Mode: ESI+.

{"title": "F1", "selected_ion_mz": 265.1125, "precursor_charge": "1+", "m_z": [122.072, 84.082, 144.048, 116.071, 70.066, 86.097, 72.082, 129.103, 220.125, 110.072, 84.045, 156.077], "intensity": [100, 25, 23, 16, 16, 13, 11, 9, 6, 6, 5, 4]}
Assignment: The ion is C12H17N4OS+. Class: Diazines. Eluted at 7.7 min.
Annotated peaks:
  70.066 = C4H8N+
  72.082 = C4H10N+
  84.045 = C4H6NO+
  84.082 = C5H10N+
  86.097 = C5H12N+
  110.072 = C5H8N3+
  122.072 = C6H8N3+
  129.103 = C6H13N2O+
  144.048 = C6H10NOS+

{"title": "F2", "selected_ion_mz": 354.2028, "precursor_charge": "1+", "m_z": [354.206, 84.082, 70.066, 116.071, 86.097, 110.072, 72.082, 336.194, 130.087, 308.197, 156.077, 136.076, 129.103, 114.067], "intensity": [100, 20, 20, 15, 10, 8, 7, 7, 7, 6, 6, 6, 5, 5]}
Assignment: The ion is C17H28N3O5+. Eluted at 8.4 min.
Annotated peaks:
  70.066 = C4H8N+
  72.082 = C4H10N+
  84.082 = C5H10N+
  86.097 = C5H12N+
  110.072 = C5H8N3+
  114.067 = C4H8N3O+
  116.071 = C5H10NO2+
  129.103 = C6H13N2O+
  130.087 = C6H12NO2+
  136.076 = C8H10NO+
  156.077 = C6H10N3O2+
  308.197 = C16H26N3O3+
  336.194 = C17H26N3O4+
  354.206 = C17H28N3O5+ (precursor)

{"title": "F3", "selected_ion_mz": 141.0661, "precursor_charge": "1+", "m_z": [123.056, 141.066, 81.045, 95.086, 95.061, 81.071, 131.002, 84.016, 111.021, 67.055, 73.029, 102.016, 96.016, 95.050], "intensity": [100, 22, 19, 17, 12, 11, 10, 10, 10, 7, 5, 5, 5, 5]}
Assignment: Ion C6H9N2O2+, likely [M+H]+ of C6H8N2O2; structure open. Eluted at 0.3 min.
Possible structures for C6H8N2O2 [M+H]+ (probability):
  imidazole propionate, O=C(O)CCc1c[nH]cn1 24%
  2-(1,2-dihydropyrazin-2-yl)acetic acid, O=C(O)CC1C=NC=CN1 5%
  other 71%
Annotated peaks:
  67.055 = C5H7+
  73.029 = C3H5O2+
  81.045 = C4H5N2+
  95.061 = C5H7N2+
  123.056 = C6H7N2O+
  141.066 = C6H9N2O2+ (precursor)

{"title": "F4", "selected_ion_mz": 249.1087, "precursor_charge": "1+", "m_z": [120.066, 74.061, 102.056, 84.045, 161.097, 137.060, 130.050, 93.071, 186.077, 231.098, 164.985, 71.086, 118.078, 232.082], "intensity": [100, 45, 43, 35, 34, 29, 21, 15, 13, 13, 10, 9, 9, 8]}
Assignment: Ion C9H17N2O6+, likely [M+H]+ of C9H16N2O6; structure open. Class: Carboxylic acids and derivatives. Eluted at 0.8 min.
Possible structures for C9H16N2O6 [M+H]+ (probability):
  gamma-glutamylthreonine, CC(O)C(NC(=O)CCC(N)C(=O)O)C(=O)O 43%
  other 57%
Annotated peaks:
  71.086 = C5H11+
  74.061 = C3H8NO+
  84.045 = C4H6NO+
  93.071 = C7H9+
  102.056 = C4H8NO2+
  120.066 = C4H10NO3+
  130.050 = C5H8NO3+
  137.060 = C8H9O2+
  186.077 = C8H12NO4+
  231.098 = C9H15N2O5+
  232.082 = C9H14NO6+

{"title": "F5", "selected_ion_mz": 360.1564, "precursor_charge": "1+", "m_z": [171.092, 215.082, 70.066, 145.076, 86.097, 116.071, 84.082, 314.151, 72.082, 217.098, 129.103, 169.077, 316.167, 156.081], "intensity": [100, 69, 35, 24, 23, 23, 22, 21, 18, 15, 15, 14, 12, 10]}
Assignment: Ion C18H22N3O5+, likely [M+H]+ of C18H21N3O5; structure open. Eluted at 8.2 min.
Possible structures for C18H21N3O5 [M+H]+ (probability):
  CC(C)C(NC(=O)C1Cc2c([nH]c3ccccc23)C(C(=O)O)N1)C(=O)O (in silico) 10%
  other 90%
Annotated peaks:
  70.066 = C4H8N+
  72.082 = C4H10N+
  84.082 = C5H10N+
  86.097 = C5H12N+
  116.071 = C5H10NO2+
  129.103 = C6H13N2O+
  145.076 = C9H9N2+
  156.081 = C11H10N+
  169.077 = C11H9N2+
  171.092 = C11H11N2+
  215.082 = C12H11N2O2+
  217.098 = C12H13N2O2+
  314.151 = C17H20N3O3+
  316.167 = C17H22N3O3+

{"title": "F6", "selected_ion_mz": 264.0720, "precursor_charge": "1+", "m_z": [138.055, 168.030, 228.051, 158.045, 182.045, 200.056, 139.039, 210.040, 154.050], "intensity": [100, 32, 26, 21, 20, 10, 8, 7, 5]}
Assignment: The ion is C9H14NO8+. Class: Carboxylic acids and derivatives. Eluted at 0.8 min.
Annotated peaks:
  138.055 = C7H8NO2+
  139.039 = C7H7O3+
  154.050 = C7H8NO3+
  158.045 = C6H8NO4+
  168.030 = C7H6NO4+
  182.045 = C8H8NO4+
  200.056 = C8H10NO5+
  210.040 = C9H8NO5+
  228.051 = C9H10NO6+

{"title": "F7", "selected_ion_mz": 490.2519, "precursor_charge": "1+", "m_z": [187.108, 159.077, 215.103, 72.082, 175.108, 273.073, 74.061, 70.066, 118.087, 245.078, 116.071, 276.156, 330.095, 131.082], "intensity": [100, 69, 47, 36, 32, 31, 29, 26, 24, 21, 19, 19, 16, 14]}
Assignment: Ion C20H36N5O9+, likely [M+H]+ of C20H35N5O9; structure open. Class: Polypeptides. Eluted at 8.6 min.
Annotated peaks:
  70.066 = C4H8N+
  72.082 = C4H10N+
  74.061 = C3H8NO+
  116.071 = C5H10NO2+
  118.087 = C5H12NO2+
  131.082 = C5H11N2O2+
  159.077 = C6H11N2O3+
  175.108 = C7H15N2O3+
  187.108 = C8H15N2O3+
  215.103 = C9H15N2O4+
  245.078 = C9H13N2O6+
  273.073 = C10H13N2O7+
  276.156 = C11H22N3O5+
  330.095 = C12H16N3O8+

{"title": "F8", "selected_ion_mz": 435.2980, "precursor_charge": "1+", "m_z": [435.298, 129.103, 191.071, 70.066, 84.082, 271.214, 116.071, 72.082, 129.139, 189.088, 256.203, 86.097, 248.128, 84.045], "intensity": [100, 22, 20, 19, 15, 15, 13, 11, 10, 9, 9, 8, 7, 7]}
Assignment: Best formula C23H38N4O4 as [M+H]+; not identified further. Eluted at 7.2 min.
Annotated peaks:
  70.066 = C4H8N+
  72.082 = C4H10N+
  84.045 = C4H6NO+
  84.082 = C5H10N+
  86.097 = C5H12N+
  116.071 = C5H10NO2+
  129.103 = C6H13N2O+
  129.139 = C7H17N2+
  189.088 = C7H13N2O4+
  191.071 = C11H11O3+
  248.128 = C14H18NO3+
  256.203 = C13H26N3O2+
  271.214 = C13H27N4O2+
  435.298 = C23H39N4O4+ (precursor)

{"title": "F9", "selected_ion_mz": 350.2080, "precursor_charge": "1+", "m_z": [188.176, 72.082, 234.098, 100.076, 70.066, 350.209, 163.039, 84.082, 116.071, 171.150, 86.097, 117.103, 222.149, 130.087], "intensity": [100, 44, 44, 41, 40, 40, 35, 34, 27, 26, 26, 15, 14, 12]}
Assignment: Ion C18H28N3O4+, likely [M+H]+ of C18H27N3O4; structure open. Eluted at 8.0 min.
Possible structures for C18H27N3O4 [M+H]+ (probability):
  CC(=O)NCCCNCCCCNC(=O)C=Cc1ccc(O)c(O)c1 (in silico) 13%
  other 87%
Annotated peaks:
  70.066 = C4H8N+
  72.082 = C4H10N+
  84.082 = C5H10N+
  86.097 = C5H12N+
  100.076 = C5H10NO+
  116.071 = C5H10NO2+
  117.103 = C5H13N2O+
  130.087 = C6H12NO2+
  163.039 = C9H7O3+
  171.150 = C9H19N2O+
  188.176 = C9H22N3O+
  222.149 = C13H20NO2+
  350.209 = C18H28N3O4+ (precursor)

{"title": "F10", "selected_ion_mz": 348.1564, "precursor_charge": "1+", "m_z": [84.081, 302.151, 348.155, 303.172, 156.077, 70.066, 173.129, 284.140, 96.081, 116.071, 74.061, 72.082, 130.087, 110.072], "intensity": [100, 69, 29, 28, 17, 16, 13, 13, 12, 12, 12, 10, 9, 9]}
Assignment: Level 4: C17H21N3O5 | [M+H]+. Eluted at 8.5 min.
Annotated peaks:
  70.066 = C4H8N+
  72.082 = C4H10N+
  74.061 = C3H8NO+
  84.081 = C5H10N+
  96.081 = C6H10N+
  110.072 = C5H8N3+
  116.071 = C5H10NO2+
  130.087 = C6H12NO2+
  156.077 = C6H10N3O2+
  173.129 = C8H17N2O2+
  284.140 = C16H18N3O2+
  302.151 = C16H20N3O3+
  348.155 = C17H22N3O5+ (precursor)

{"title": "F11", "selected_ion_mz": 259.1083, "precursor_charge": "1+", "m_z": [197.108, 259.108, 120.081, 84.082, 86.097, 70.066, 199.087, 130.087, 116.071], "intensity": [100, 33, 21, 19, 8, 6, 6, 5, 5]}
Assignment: Tentative composition C14H15N2O3+. Eluted at 8.5 min.
Annotated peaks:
  70.066 = C4H8N+
  84.082 = C5H10N+
  116.071 = C5H10NO2+
  120.081 = C8H10N+
  197.108 = C13H13N2+
  199.087 = C12H11N2O+
  259.108 = C14H15N2O3+ (precursor)

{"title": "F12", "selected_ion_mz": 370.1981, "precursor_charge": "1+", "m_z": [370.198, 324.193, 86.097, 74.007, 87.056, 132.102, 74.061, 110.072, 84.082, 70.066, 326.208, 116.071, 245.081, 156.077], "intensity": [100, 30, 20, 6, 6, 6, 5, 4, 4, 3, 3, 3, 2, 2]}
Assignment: Tentative composition C17H28N3O6+. This ion alone may not settle the call. Eluted at 8.5 min.
Annotated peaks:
  70.066 = C4H8N+
  74.061 = C3H8NO+
  84.082 = C5H10N+
  86.097 = C5H12N+
  87.056 = C3H7N2O+
  110.072 = C5H8N3+
  116.071 = C5H10NO2+
  132.102 = C6H14NO2+
  156.077 = C6H10N3O2+
  324.193 = C16H26N3O4+
  326.208 = C16H28N3O4+
  370.198 = C17H28N3O6+ (precursor)

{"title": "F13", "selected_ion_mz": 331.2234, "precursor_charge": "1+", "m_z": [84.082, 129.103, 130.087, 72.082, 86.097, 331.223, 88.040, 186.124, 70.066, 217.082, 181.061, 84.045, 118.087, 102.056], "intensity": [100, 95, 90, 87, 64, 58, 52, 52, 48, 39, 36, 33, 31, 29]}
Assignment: Tentative composition C16H31N2O5+. Class: Carboxylic acids and derivatives. Eluted at 7.9 min.
Annotated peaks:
  70.066 = C4H8N+
  72.082 = C4H10N+
  84.045 = C4H6NO+
  84.082 = C5H10N+
  86.097 = C5H12N+
  88.040 = C3H6NO2+
  102.056 = C4H8NO2+
  118.087 = C5H12NO2+
  129.103 = C6H13N2O+
  130.087 = C6H12NO2+
  181.061 = C8H9N2O3+
  217.082 = C8H13N2O5+
  331.223 = C16H31N2O5+ (precursor)

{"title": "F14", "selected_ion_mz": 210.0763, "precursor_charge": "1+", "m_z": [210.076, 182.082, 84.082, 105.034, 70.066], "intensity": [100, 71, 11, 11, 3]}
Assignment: Ion C10H12NO4+, likely [M+H]+ of C10H11NO4; structure open. Eluted at 8.4 min.
Annotated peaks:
  70.066 = C4H8N+
  105.034 = C7H5O+
  182.082 = C9H12NO3+
  210.076 = C10H12NO4+ (precursor)

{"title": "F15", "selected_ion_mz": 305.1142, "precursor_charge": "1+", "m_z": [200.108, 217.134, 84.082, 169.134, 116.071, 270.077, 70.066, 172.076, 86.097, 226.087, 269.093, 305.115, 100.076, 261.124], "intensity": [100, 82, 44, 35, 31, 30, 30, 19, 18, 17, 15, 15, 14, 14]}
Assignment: Tentative composition C15H17N2O5+. Eluted at 8.2 min.
Annotated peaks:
  70.066 = C4H8N+
  84.082 = C5H10N+
  86.097 = C5H12N+
  100.076 = C5H10NO+
  116.071 = C5H10NO2+
  172.076 = C11H10NO+
  200.108 = C13H14NO+
  217.134 = C13H17N2O+
  226.087 = C14H12NO2+
  261.124 = C14H17N2O3+
  269.093 = C15H13N2O3+
  270.077 = C15H12NO4+
  305.115 = C15H17N2O5+ (precursor)

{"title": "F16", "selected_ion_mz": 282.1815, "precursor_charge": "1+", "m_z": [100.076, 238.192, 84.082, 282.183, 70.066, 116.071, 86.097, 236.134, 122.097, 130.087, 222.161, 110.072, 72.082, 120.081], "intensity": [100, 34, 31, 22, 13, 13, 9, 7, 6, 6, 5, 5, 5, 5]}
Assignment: The ion is C14H24N3O3+. Eluted at 8.4 min.
Annotated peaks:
  70.066 = C4H8N+
  72.082 = C4H10N+
  84.082 = C5H10N+
  86.097 = C5H12N+
  100.076 = C5H10NO+
  110.072 = C5H8N3+
  116.071 = C5H10NO2+
  120.081 = C8H10N+
  122.097 = C8H12N+
  130.087 = C6H12NO2+
  222.161 = C12H20N3O+
  238.192 = C13H24N3O+
  282.183 = C14H24N3O3+ (precursor)

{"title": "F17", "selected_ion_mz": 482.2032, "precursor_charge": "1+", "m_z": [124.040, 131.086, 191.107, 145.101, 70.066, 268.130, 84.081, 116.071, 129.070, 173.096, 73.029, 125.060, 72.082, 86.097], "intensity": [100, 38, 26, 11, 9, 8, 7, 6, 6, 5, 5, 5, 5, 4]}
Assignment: Ion C23H32NO10+, likely [M+H]+ of C23H31NO10; structure open. Eluted at 8.0 min.
Annotated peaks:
  70.066 = C4H8N+
  72.082 = C4H10N+
  73.029 = C3H5O2+
  84.081 = C5H10N+
  86.097 = C5H12N+
  116.071 = C5H10NO2+
  124.040 = C6H6NO2+
  125.060 = C7H9O2+
  129.070 = C10H9+
  131.086 = C10H11+
  145.101 = C11H13+
  173.096 = C12H13O+
  191.107 = C12H15O2+

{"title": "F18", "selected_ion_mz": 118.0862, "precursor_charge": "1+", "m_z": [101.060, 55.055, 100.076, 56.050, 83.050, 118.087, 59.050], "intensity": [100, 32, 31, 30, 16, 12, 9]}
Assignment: Formula C5H11NO2, ion [M+H]+. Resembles 5-aminopentanoate (NCCCCC(=O)O) but not peak for peak; possibly an isomer. Alternative with the same formula: 3-Amino-2,2-dimethylpropanoic acid (CC(C)(CN)C(=O)O). Class: Organic acids and derivatives > Carboxylic acids and derivatives. Eluted at 0.0 min.
Annotated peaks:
  55.055 = C4H7+
  56.050 = C3H6N+
  59.050 = C3H7O+
  83.050 = C5H7O+
  100.076 = C5H10NO+
  101.060 = C5H9O2+
  118.087 = C5H12NO2+ (precursor)

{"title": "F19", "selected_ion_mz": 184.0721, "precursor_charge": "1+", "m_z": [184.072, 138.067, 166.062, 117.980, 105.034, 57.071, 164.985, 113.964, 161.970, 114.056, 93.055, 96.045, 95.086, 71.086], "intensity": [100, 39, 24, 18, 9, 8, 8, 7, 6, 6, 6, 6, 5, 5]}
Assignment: Ion C7H10N3O3+, likely [M+H]+ of C7H9N3O3; structure open. Class: Diazines. Eluted at 0.8 min.
Possible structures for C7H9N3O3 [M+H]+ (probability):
  Cc1nc(N)[nH]c(=O)c1CC(=O)O 43%
  other 57%
Annotated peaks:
  57.071 = C4H9+
  96.045 = C5H6NO+
  114.056 = C5H8NO2+
  138.067 = C6H8N3O+
  166.062 = C7H8N3O2+
  184.072 = C7H10N3O3+ (precursor)

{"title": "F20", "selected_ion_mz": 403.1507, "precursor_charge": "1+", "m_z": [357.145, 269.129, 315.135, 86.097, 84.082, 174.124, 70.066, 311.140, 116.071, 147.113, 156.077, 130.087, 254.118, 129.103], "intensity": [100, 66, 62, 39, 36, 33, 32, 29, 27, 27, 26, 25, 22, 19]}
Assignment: Ion C20H23N2O7+, likely [M+H]+ of C20H22N2O7; structure open. Class: Carboxylic acids and derivatives. Eluted at 8.5 min.
Annotated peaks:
  70.066 = C4H8N+
  84.082 = C5H10N+
  86.097 = C5H12N+
  116.071 = C5H10NO2+
  129.103 = C6H13N2O+
  130.087 = C6H12NO2+
  147.113 = C6H15N2O2+
  254.118 = C16H16NO2+
  269.129 = C16H17N2O2+
  311.140 = C18H19N2O3+
  315.135 = C17H19N2O4+
  357.145 = C19H21N2O5+

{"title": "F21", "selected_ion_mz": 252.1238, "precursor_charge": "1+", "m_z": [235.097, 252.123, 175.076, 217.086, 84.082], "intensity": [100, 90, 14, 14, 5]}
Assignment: The ion is C13H18NO4+. Eluted at 8.1 min.
Annotated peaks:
  84.082 = C5H10N+
  175.076 = C11H11O2+
  217.086 = C13H13O3+
  235.097 = C13H15O4+
  252.123 = C13H18NO4+ (precursor)

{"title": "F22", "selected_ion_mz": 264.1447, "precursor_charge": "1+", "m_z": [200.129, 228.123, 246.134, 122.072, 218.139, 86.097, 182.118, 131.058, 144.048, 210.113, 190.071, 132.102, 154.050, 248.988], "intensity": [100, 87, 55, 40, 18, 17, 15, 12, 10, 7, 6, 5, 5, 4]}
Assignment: Ion C11H22NO6+, likely [M+H]+ of C11H21NO6; structure open. Class: Carboxylic acids and derivatives. Eluted at 6.0 min.
Possible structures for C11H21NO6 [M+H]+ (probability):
  CC(C)CC(NCC(=O)C(O)C(O)CO)C(=O)O 11%
  CC(C)CC(NCC1(O)OCC(O)C1O)C(=O)O (in silico) 6%
  other 83%
Annotated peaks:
  86.097 = C5H12N+
  132.102 = C6H14NO2+
  182.118 = C10H16NO2+
  190.071 = C7H12NO5+
  200.129 = C10H18NO3+
  210.113 = C11H16NO3+
  218.139 = C10H20NO4+
  228.123 = C11H18NO4+
  246.134 = C11H20NO5+

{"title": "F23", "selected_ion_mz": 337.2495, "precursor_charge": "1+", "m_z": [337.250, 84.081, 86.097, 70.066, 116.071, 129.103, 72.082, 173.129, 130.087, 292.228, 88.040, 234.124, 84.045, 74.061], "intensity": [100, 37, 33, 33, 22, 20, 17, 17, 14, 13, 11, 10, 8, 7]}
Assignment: Tentative composition C19H33N2O3+. Eluted at 8.1 min.
Annotated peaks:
  70.066 = C4H8N+
  72.082 = C4H10N+
  74.061 = C3H8NO+
  84.045 = C4H6NO+
  84.081 = C5H10N+
  86.097 = C5H12N+
  88.040 = C3H6NO2+
  116.071 = C5H10NO2+
  129.103 = C6H13N2O+
  130.087 = C6H12NO2+
  173.129 = C8H17N2O2+
  292.228 = C18H30NO2+
  337.250 = C19H33N2O3+ (precursor)

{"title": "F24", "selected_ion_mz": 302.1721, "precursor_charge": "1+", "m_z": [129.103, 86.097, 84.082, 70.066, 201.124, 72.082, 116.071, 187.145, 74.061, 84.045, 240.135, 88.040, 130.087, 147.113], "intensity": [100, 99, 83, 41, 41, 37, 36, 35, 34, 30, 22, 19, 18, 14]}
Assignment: The ion is C13H24N3O5+. Eluted at 7.8 min.
Annotated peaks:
  70.066 = C4H8N+
  72.082 = C4H10N+
  74.061 = C3H8NO+
  84.045 = C4H6NO+
  84.082 = C5H10N+
  86.097 = C5H12N+
  88.040 = C3H6NO2+
  116.071 = C5H10NO2+
  129.103 = C6H13N2O+
  130.087 = C6H12NO2+
  147.113 = C6H15N2O2+
  187.145 = C9H19N2O2+
  201.124 = C9H17N2O3+
  240.135 = C11H18N3O3+

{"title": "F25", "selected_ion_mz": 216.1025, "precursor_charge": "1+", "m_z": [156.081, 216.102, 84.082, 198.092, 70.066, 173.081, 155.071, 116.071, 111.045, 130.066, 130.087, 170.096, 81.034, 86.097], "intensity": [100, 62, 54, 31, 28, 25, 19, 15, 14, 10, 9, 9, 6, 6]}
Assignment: The ion is C13H14NO2+. Eluted at 8.6 min.
Annotated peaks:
  70.066 = C4H8N+
  81.034 = C5H5O+
  84.082 = C5H10N+
  111.045 = C6H7O2+
  116.071 = C5H10NO2+
  130.066 = C9H8N+
  156.081 = C11H10N+
  198.092 = C13H12NO+
  216.102 = C13H14NO2+ (precursor)

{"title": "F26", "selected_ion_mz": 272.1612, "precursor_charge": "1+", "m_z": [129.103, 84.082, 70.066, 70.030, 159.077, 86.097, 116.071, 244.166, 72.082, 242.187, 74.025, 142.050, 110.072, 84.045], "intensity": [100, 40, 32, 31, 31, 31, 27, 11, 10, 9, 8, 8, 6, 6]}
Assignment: Ion C12H22N3O4+, likely [M+H]+ of C12H21N3O4; structure open. Eluted at 7.7 min.
Possible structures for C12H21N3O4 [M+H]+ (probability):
  Gly-Val-Pro, CC(C)C(NC(=O)CN)C(=O)N1CCCC1C(=O)O 8%
  CCC(C)C(NC(N)=O)C(=O)N1CCCC1C(=O)O (in silico) 3%
  other 89%
Annotated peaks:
  70.030 = C3H4NO+
  70.066 = C4H8N+
  72.082 = C4H10N+
  74.025 = C2H4NO2+
  84.045 = C4H6NO+
  84.082 = C5H10N+
  86.097 = C5H12N+
  110.072 = C5H8N3+
  116.071 = C5H10NO2+
  129.103 = C6H13N2O+
  142.050 = C6H8NO3+
  159.077 = C6H11N2O3+
  244.166 = C11H22N3O3+

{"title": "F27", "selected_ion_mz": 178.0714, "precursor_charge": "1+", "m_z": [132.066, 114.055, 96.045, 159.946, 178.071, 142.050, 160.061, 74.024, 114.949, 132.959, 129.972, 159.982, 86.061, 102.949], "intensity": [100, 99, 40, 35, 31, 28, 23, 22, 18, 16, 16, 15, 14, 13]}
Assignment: Ion C6H12NO5+, likely [M+H]+ of C6H11NO5; structure open. Class: Carboxylic acids and derivatives. Eluted at 0.3 min.
Annotated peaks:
  74.024 = C2H4NO2+
  86.061 = C4H8NO+
  96.045 = C5H6NO+
  114.055 = C5H8NO2+
  132.066 = C5H10NO3+
  142.050 = C6H8NO3+
  160.061 = C6H10NO4+
  178.071 = C6H12NO5+ (precursor)

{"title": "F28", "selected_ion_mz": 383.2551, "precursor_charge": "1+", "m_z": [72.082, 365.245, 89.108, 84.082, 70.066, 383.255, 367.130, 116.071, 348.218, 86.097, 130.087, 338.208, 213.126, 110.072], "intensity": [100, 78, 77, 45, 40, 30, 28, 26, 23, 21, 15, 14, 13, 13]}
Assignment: Ion C20H35N2O5+, likely [M+H]+ of C20H34N2O5; structure open. Eluted at 8.7 min.
Annotated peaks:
  70.066 = C4H8N+
  72.082 = C4H10N+
  84.082 = C5H10N+
  86.097 = C5H12N+
  89.108 = C4H13N2+
  116.071 = C5H10NO2+
  130.087 = C6H12NO2+
  348.218 = C20H30NO4+
  365.245 = C20H33N2O4+
  383.255 = C20H35N2O5+ (precursor)

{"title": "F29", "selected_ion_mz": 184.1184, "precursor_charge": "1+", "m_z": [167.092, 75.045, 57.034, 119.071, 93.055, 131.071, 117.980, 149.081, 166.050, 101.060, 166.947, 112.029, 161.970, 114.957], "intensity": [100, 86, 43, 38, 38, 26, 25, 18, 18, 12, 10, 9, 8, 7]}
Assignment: Ion C6H18NO5+, likely [M+NH4]+ of C6H14O5; structure open. Class: Glycerolipids. Eluted at 1.2 min.
Possible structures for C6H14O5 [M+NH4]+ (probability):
  Diglycerol, OCC(O)COCC(O)CO 48%
  other 52%
Annotated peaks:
  57.034 = C3H5O+
  75.045 = C3H7O2+
  93.055 = C3H9O3+
  101.060 = C5H9O2+
  119.071 = C5H11O3+
  131.071 = C6H11O3+
  149.081 = C6H13O4+
  167.092 = C6H15O5+

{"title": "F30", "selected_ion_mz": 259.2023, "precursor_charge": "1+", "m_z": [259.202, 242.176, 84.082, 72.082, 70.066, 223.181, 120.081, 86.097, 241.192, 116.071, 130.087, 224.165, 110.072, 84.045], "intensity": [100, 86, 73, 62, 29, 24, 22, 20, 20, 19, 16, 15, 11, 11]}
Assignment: Ion C13H27N2O3+, likely [M+H]+ of C13H26N2O3; structure open. Eluted at 8.7 min.
Possible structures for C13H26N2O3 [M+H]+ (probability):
  NCCCCNC(=O)CCCCCCCC(=O)O (in silico) 15%
  other 85%
Annotated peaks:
  70.066 = C4H8N+
  72.082 = C4H10N+
  84.045 = C4H6NO+
  84.082 = C5H10N+
  86.097 = C5H12N+
  116.071 = C5H10NO2+
  120.081 = C8H10N+
  130.087 = C6H12NO2+
  223.181 = C13H23N2O+
  224.165 = C13H22NO2+
  241.192 = C13H25N2O2+
  242.176 = C13H24NO3+
  259.202 = C13H27N2O3+ (precursor)

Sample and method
Organism: Mus musculus
Acquired on: Q-Exactive
Study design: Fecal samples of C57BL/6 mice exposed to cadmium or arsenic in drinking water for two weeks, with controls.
Time: 2 weeks exposure
Material: feces
Strain: C57BL/6
Method: nanoLC Q-Exactive positive DDA
Medium: drinking water
Dataset: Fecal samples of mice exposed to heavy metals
